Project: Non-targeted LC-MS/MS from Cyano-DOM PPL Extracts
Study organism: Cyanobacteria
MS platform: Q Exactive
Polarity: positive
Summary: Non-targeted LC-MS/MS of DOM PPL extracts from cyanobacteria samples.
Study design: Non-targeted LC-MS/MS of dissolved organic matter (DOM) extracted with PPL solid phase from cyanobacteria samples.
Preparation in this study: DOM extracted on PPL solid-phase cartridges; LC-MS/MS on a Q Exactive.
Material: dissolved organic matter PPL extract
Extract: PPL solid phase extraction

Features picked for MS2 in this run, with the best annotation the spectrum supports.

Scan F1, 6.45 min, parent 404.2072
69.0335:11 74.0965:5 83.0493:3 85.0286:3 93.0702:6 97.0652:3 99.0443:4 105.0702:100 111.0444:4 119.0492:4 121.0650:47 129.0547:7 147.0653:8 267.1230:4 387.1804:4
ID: Likely formula C22H26O6 ([M+NH4]+, ion C22H30NO6+).
Candidates for C22H26O6 [M+NH4]+, with the chance of each: Cc1ccc(C2OC3COC(c4ccc(C)cc4)OC3C(C(O)CO)O2)cc1 47%; Cc1ccc(C2OCC(C(O)C(O)C3COC(c4ccc(C)cc4)O3)O2)cc1 9%; Cc1ccccc1C1OC2COC(c3ccccc3C)OC2C(C(O)CO)O1 4%; Cc1ccc(C2OCC(C3OC(c4ccc(C)cc4)OC3C(O)CO)O2)cc1 3%; not listed 37%
Peaks: 69.0335 = C4H5O+; 93.0702 = C7H9+; 99.0443 = C5H7O2+; 105.0702 = C8H9+; 119.0492 = C8H7O+; 121.0650 = C8H9O+; 129.0547 = C6H9O3+; 147.0653 = C6H11O4+; 267.1230 = C14H19O5+; 387.1804 = C22H27O6+

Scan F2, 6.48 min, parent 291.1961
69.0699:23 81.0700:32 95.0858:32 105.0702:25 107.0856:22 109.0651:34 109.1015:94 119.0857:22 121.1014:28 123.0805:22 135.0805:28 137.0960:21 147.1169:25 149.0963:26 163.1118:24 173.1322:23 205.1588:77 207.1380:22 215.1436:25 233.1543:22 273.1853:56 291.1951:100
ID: Ion formula C18H27O3+; adduct and structure open.
Peaks: 69.0699 = C5H9+; 81.0700 = C6H9+; 95.0858 = C7H11+; 105.0702 = C8H9+; 107.0856 = C8H11+; 109.0651 = C7H9O+; 109.1015 = C8H13+; 119.0857 = C9H11+; 121.1014 = C9H13+; 123.0805 = C8H11O+; 135.0805 = C9H11O+; 137.0960 = C9H13O+; 147.1169 = C11H15+; 149.0963 = C10H13O+; 163.1118 = C11H15O+; 173.1322 = C13H17+; 205.1588 = C14H21O+; 207.1380 = C13H19O2+; 215.1436 = C15H19O+; 233.1543 = C15H21O2+; 273.1853 = C18H25O2+; 291.1951 = precursor

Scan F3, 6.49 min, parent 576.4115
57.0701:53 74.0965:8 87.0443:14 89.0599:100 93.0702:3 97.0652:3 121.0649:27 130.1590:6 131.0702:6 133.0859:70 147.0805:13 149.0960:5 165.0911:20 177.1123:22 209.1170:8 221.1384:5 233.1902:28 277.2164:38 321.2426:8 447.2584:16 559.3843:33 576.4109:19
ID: Ion formula C30H58NO9+; adduct and structure open.
Peaks: 57.0701 = C4H9+; 87.0443 = C4H7O2+; 89.0599 = C4H9O2+; 121.0649 = C8H9O+; 131.0702 = C6H11O3+; 133.0859 = C6H13O3+; 147.0805 = C10H11O+; 149.0960 = C10H13O+; 165.0911 = C10H13O2+; 177.1123 = C8H17O4+; 209.1170 = C12H17O3+; 221.1384 = C10H21O5+; 233.1902 = C16H25O+; 277.2164 = C18H29O2+; 447.2584 = C22H39O9+; 559.3843 = C30H55O9+; 576.4109 = precursor

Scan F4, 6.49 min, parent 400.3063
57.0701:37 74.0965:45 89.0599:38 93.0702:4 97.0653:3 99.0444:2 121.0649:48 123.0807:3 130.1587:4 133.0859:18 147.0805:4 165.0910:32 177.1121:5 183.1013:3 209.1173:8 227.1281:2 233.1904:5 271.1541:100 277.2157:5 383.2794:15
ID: Ion formula C22H42NO5+; adduct and structure open.
Peaks: 57.0701 = C4H9+; 121.0649 = C8H9O+; 147.0805 = C10H11O+; 165.0910 = C10H13O2+; 209.1173 = C12H17O3+; 271.1541 = C14H23O5+; 383.2794 = C22H39O5+

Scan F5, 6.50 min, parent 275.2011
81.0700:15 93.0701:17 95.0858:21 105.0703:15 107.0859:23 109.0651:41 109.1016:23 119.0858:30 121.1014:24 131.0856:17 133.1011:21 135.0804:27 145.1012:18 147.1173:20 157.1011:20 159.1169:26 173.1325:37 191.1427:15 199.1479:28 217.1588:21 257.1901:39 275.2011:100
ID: Ion formula C18H27O2+; adduct and structure open.
Peaks: 81.0700 = C6H9+; 93.0701 = C7H9+; 95.0858 = C7H11+; 105.0703 = C8H9+; 107.0859 = C8H11+; 109.0651 = C7H9O+; 109.1016 = C8H13+; 119.0858 = C9H11+; 121.1014 = C9H13+; 131.0856 = C10H11+; 133.1011 = C10H13+; 135.0804 = C9H11O+; 145.1012 = C11H13+; 147.1173 = C11H15+; 157.1011 = C12H13+; 159.1169 = C12H15+; 173.1325 = C13H17+; 191.1427 = C13H19O+; 199.1479 = C15H19+; 217.1588 = C15H21O+; 257.1901 = C18H25O+; 275.2011 = precursor

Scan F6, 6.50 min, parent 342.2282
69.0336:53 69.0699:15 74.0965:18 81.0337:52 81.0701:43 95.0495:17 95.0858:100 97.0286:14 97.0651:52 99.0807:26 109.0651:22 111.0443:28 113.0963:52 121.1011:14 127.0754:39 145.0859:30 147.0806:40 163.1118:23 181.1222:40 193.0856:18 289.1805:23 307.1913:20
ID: Likely formula C18H28O5 ([M+NH4]+, ion C18H32NO5+).
Peaks: 69.0336 = C4H5O+; 69.0699 = C5H9+; 81.0337 = C5H5O+; 81.0701 = C6H9+; 95.0495 = C6H7O+; 95.0858 = C7H11+; 97.0286 = C5H5O2+; 97.0651 = C6H9O+; 99.0807 = C6H11O+; 109.0651 = C7H9O+; 111.0443 = C6H7O2+; 113.0963 = C7H13O+; 121.1011 = C9H13+; 127.0754 = C7H11O2+; 145.0859 = C7H13O3+; 147.0806 = C10H11O+; 163.1118 = C11H15O+; 181.1222 = C11H17O2+; 289.1805 = C18H25O3+; 307.1913 = C18H27O4+

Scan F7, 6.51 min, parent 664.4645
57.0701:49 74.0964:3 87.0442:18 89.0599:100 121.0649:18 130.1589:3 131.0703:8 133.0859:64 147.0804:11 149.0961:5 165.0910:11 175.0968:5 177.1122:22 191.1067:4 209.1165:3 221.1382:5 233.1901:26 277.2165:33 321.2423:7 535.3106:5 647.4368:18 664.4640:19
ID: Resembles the [M+NH4]+ spectrum of Nonoxynol-9 (CCCCCCCCCc1ccc(OCCOCCOCCOCCOCCOCCOCCOCCOCCO)cc1, m/z 634.4525); the precursor differs by +CH2O. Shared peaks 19, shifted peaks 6. So [M+NH4]+ of C34H62O11. Treat the relationship as a lead only.
Peaks: 57.0701 = C4H9+; 87.0442 = C4H7O2+; 89.0599 = C4H9O2+; 121.0649 = C8H9O+; 131.0703 = C6H11O3+; 133.0859 = C6H13O3+; 147.0804 = C10H11O+; 149.0961 = C10H13O+; 165.0910 = C10H13O2+; 175.0968 = C8H15O4+; 177.1122 = C8H17O4+; 191.1067 = C12H15O2+; 209.1165 = C12H17O3+; 221.1382 = C10H21O5+; 277.2165 = C18H29O2+; 321.2423 = C20H33O3+; 647.4368 = C34H63O11+; 664.4640 = precursor

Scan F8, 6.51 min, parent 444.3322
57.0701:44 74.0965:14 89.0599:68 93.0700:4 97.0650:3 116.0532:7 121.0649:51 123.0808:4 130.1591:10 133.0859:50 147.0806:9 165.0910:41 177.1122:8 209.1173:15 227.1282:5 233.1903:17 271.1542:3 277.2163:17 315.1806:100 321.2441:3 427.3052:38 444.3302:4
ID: Ion formula C24H46NO6+; adduct and structure open. Class: Benzene and substituted derivatives.
Peaks: 57.0701 = C4H9+; 93.0700 = C7H9+; 121.0649 = C8H9O+; 147.0806 = C10H11O+; 165.0910 = C10H13O2+; 209.1173 = C12H17O3+; 227.1282 = C12H19O4+; 233.1903 = C16H25O+; 315.1806 = C16H27O6+; 427.3052 = C24H43O6+; 444.3302 = precursor

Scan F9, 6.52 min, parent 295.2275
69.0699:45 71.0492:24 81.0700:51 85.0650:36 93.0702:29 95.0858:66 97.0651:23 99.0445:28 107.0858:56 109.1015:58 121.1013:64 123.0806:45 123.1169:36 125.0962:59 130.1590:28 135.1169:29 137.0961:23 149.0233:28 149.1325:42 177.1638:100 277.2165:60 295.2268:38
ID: Likely formula C18H30O3 ([M+H]+, ion C18H31O3+).
Peaks: 69.0699 = C5H9+; 71.0492 = C4H7O+; 81.0700 = C6H9+; 85.0650 = C5H9O+; 93.0702 = C7H9+; 95.0858 = C7H11+; 97.0651 = C6H9O+; 99.0445 = C5H7O2+; 107.0858 = C8H11+; 109.1015 = C8H13+; 121.1013 = C9H13+; 123.0806 = C8H11O+; 123.1169 = C9H15+; 125.0962 = C8H13O+; 135.1169 = C10H15+; 137.0961 = C9H13O+; 149.1325 = C11H17+; 177.1638 = C13H21+; 277.2165 = C18H29O2+; 295.2268 = precursor

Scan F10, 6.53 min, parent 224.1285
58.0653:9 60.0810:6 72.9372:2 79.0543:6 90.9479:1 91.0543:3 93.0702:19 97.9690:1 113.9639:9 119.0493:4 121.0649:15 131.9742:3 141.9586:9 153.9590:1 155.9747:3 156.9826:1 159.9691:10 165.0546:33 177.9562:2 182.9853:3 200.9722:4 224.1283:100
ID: Ion formula C12H18NO3+; adduct and structure open.
Peaks: 58.0653 = C3H8N+; 60.0810 = C3H10N+; 79.0543 = C6H7+; 91.0543 = C7H7+; 93.0702 = C7H9+; 119.0493 = C8H7O+; 121.0649 = C8H9O+; 165.0546 = C9H9O3+; 224.1283 = precursor

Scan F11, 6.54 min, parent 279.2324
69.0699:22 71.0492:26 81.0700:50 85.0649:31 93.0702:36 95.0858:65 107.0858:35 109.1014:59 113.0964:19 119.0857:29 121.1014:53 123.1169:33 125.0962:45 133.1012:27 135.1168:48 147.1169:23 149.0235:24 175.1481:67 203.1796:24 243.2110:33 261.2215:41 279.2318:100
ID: Ion formula C18H31O2+; adduct and structure open. Class: Fatty Acyls.
Peaks: 69.0699 = C5H9+; 71.0492 = C4H7O+; 81.0700 = C6H9+; 85.0649 = C5H9O+; 93.0702 = C7H9+; 95.0858 = C7H11+; 107.0858 = C8H11+; 109.1014 = C8H13+; 113.0964 = C7H13O+; 119.0857 = C9H11+; 121.1014 = C9H13+; 123.1169 = C9H15+; 125.0962 = C8H13O+; 133.1012 = C10H13+; 135.1168 = C10H15+; 147.1169 = C11H15+; 175.1481 = C13H19+; 203.1796 = C15H23+; 243.2110 = C18H27+; 261.2215 = C18H29O+; 279.2318 = precursor

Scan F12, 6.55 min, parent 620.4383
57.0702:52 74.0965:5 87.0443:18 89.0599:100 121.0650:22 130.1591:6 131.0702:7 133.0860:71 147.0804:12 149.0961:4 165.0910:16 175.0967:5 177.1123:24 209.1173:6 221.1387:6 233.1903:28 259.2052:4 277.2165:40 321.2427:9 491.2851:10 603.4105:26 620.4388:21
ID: Ion formula C32H62NO10+; adduct and structure open.
Peaks: 57.0702 = C4H9+; 87.0443 = C4H7O2+; 89.0599 = C4H9O2+; 121.0650 = C8H9O+; 131.0702 = C6H11O3+; 133.0860 = C6H13O3+; 147.0804 = C10H11O+; 149.0961 = C10H13O+; 165.0910 = C10H13O2+; 175.0967 = C8H15O4+; 177.1123 = C8H17O4+; 209.1173 = C12H17O3+; 221.1387 = C10H21O5+; 233.1903 = C16H25O+; 259.2052 = C18H27O+; 277.2165 = C18H29O2+; 321.2427 = C20H33O3+; 491.2851 = C24H43O10+; 603.4105 = C32H59O10+; 620.4388 = precursor

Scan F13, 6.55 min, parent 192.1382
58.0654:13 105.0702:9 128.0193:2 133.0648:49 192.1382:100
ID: Ion formula C12H18NO+; adduct and structure open.
Candidates for C12H18NO [M]+, with the chance of each: (4-acetylphenyl)methyl-trimethylazanium, CC(=O)c1ccc(C[N+](C)(C)C)cc1 30%; not listed 70%
Peaks: 58.0654 = C3H8N+; 105.0702 = C8H9+; 133.0648 = C9H9O+; 192.1382 = precursor

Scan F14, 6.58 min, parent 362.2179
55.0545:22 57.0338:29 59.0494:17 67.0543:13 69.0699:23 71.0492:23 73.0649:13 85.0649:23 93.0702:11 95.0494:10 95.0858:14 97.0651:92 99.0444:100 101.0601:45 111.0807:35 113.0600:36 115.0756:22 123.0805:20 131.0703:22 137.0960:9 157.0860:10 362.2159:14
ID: Ion formula C17H32NO7+; adduct and structure open.
Peaks: 55.0545 = C4H7+; 57.0338 = C3H5O+; 59.0494 = C3H7O+; 67.0543 = C5H7+; 69.0699 = C5H9+; 71.0492 = C4H7O+; 73.0649 = C4H9O+; 85.0649 = C5H9O+; 93.0702 = C7H9+; 95.0494 = C6H7O+; 95.0858 = C7H11+; 97.0651 = C6H9O+; 99.0444 = C5H7O2+; 101.0601 = C5H9O2+; 111.0807 = C7H11O+; 113.0600 = C6H9O2+; 115.0756 = C6H11O2+; 123.0805 = C8H11O+; 131.0703 = C6H11O3+; 137.0960 = C9H13O+; 157.0860 = C8H13O3+; 362.2159 = precursor

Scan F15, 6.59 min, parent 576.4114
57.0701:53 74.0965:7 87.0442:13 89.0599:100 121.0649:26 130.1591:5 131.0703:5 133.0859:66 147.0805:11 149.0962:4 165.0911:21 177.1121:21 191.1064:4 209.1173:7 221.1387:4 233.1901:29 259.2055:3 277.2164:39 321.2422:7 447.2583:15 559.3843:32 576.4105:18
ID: Ion formula C30H58NO9+; adduct and structure open.
Peaks: 57.0701 = C4H9+; 87.0442 = C4H7O2+; 89.0599 = C4H9O2+; 121.0649 = C8H9O+; 131.0703 = C6H11O3+; 133.0859 = C6H13O3+; 147.0805 = C10H11O+; 149.0962 = C10H13O+; 165.0911 = C10H13O2+; 177.1121 = C8H17O4+; 209.1173 = C12H17O3+; 221.1387 = C10H21O5+; 233.1901 = C16H25O+; 277.2164 = C18H29O2+; 447.2583 = C22H39O9+; 559.3843 = C30H55O9+; 576.4105 = precursor

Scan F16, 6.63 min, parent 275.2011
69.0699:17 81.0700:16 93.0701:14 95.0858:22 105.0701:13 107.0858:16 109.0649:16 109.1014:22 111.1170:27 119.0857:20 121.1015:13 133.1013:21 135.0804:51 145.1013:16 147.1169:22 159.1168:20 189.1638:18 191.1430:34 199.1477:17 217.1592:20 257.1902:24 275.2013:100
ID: Ion formula C18H27O2+; adduct and structure open.
Peaks: 69.0699 = C5H9+; 81.0700 = C6H9+; 93.0701 = C7H9+; 95.0858 = C7H11+; 105.0701 = C8H9+; 107.0858 = C8H11+; 109.0649 = C7H9O+; 109.1014 = C8H13+; 111.1170 = C8H15+; 119.0857 = C9H11+; 121.1015 = C9H13+; 133.1013 = C10H13+; 135.0804 = C9H11O+; 145.1013 = C11H13+; 147.1169 = C11H15+; 159.1168 = C12H15+; 189.1638 = C14H21+; 191.1430 = C13H19O+; 199.1477 = C15H19+; 217.1592 = C15H21O+; 257.1902 = C18H25O+; 275.2013 = precursor

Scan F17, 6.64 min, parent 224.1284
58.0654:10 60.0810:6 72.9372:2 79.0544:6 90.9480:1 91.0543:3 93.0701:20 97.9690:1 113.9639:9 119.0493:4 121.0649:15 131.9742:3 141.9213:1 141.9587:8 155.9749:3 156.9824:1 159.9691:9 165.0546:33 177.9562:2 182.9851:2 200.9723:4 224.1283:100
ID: Ion formula C12H18NO3+; adduct and structure open.
Peaks: 58.0654 = C3H8N+; 60.0810 = C3H10N+; 79.0544 = C6H7+; 91.0543 = C7H7+; 93.0701 = C7H9+; 119.0493 = C8H7O+; 121.0649 = C8H9O+; 165.0546 = C9H9O3+; 224.1283 = precursor

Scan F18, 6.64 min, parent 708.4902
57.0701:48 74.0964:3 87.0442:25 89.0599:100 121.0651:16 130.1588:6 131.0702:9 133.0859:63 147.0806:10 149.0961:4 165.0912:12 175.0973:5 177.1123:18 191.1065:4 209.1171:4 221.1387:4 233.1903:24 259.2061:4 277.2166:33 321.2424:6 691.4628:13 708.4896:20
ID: Ion formula C36H70NO12+; adduct and structure open.
Peaks: 57.0701 = C4H9+; 87.0442 = C4H7O2+; 89.0599 = C4H9O2+; 121.0651 = C8H9O+; 131.0702 = C6H11O3+; 133.0859 = C6H13O3+; 147.0806 = C10H11O+; 165.0912 = C10H13O2+; 175.0973 = C8H15O4+; 177.1123 = C8H17O4+; 209.1171 = C12H17O3+; 221.1387 = C10H21O5+; 233.1903 = C16H25O+; 277.2166 = C18H29O2+; 321.2424 = C20H33O3+; 691.4628 = C36H67O12+; 708.4896 = precursor

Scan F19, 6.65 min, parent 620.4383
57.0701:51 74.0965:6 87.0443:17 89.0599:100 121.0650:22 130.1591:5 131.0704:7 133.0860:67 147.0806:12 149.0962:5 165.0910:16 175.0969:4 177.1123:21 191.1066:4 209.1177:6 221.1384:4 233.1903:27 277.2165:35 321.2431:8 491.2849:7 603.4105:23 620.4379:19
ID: Ion formula C32H62NO10+; adduct and structure open.
Peaks: 57.0701 = C4H9+; 87.0443 = C4H7O2+; 89.0599 = C4H9O2+; 121.0650 = C8H9O+; 131.0704 = C6H11O3+; 133.0860 = C6H13O3+; 147.0806 = C10H11O+; 149.0962 = C10H13O+; 165.0910 = C10H13O2+; 177.1123 = C8H17O4+; 191.1066 = C12H15O2+; 209.1177 = C12H17O3+; 221.1384 = C10H21O5+; 233.1903 = C16H25O+; 277.2165 = C18H29O2+; 321.2431 = C20H33O3+; 491.2849 = C24H43O10+; 603.4105 = C32H59O10+; 620.4379 = precursor

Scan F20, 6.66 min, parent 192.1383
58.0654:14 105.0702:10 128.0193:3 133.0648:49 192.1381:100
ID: Ion formula C12H18NO+; adduct and structure open.
Candidates for C12H18NO [M]+, with the chance of each: (4-acetylphenyl)methyl-trimethylazanium, CC(=O)c1ccc(C[N+](C)(C)C)cc1 30%; not listed 70%
Peaks: 58.0654 = C3H8N+; 105.0702 = C8H9+; 133.0648 = C9H9O+; 192.1381 = precursor
